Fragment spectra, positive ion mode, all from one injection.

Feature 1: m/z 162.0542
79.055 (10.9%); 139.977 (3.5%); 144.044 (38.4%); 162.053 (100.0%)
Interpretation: Composition C9H8NO2+; not identified further. Possibly formed in the source. Confidence 1.00. Eluted at 62 s.
Fragment ions: 144.044 C9H6NO+ (H2O lost) | 162.053 precursor

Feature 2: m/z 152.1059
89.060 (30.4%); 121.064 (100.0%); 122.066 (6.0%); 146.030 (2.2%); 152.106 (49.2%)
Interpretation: Composition C9H14NO+; not identified further. Confidence 1.00. Eluted at 35 s.
Fragment ions: 121.064 C8H9O+ (CH5N lost) | 152.106 precursor

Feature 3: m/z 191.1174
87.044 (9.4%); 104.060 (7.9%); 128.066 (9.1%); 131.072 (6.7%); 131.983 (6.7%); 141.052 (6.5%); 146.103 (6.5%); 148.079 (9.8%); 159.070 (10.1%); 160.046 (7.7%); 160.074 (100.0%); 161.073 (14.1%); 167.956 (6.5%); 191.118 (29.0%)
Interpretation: Ion C11H15N2O+, likely [M+H]+ of C11H14N2O; structure open. Confidence 0.95. Eluted at 43 s.
Fragment ions: 160.074 C10H10NO+ (CH5N lost) | 191.118 precursor
Ranked candidates for C11H14N2O [M+H]+: N-Methylserotonin, CNCCc1c[nH]c2ccc(O)cc12: 0.36 | Norpsilocin, CNCCc1c[nH]c2cccc(O)c12: 0.17 | alline, CN1CCC2(O)c3ccccc3NC12: 0.03 | not listed: 0.44

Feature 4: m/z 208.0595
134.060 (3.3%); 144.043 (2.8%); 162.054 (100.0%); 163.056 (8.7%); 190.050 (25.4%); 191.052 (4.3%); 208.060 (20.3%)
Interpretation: Composition C10H10NO4+; not identified further. Confidence 1.00. Eluted at 125 s.
Fragment ions: 162.054 C9H8NO2+ (CH2O2 lost) | 190.050 C10H8NO3+ (H2O lost) | 208.060 precursor

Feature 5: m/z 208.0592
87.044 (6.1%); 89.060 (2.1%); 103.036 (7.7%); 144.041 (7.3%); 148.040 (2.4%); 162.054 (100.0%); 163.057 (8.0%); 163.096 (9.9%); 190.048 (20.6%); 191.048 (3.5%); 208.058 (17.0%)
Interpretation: Ion C10H10NO4+, likely [M+H]+ of C10H9NO4; structure open. Confidence 0.96. Eluted at 62 s.
Fragment ions: 87.044 C4H7O2+ | 162.054 C9H8NO2+ (CH2O2 lost) | 190.048 C10H8NO3+ (H2O lost) | 208.058 precursor
Ranked candidates for C10H9NO4 [M+H]+: 2-(6-hydroxy-2-oxo-1,3-dihydroindol-3-yl)acetic acid, O=C(O)CC1C(=O)Nc2cc(O)ccc21: 0.08 | 2-(7-hydroxy-2-oxo-1,3-dihydroindol-3-yl)acetic acid, O=C(O)CC1C(=O)Nc2c(O)cccc21: 0.07 | 2-(5-hydroxy-2-oxo-1,3-dihydroindol-3-yl)acetic acid, O=C(O)CC1C(=O)Nc2ccc(O)cc21 (in silico): 0.05 | not listed: 0.80

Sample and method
Source: Homo sapiens
MS platform: maXis
Study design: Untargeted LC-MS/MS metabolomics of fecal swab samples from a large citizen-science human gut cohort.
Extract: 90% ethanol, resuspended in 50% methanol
Clinical group: healthy
Material: feces
Study: AmericanGut3K dataset
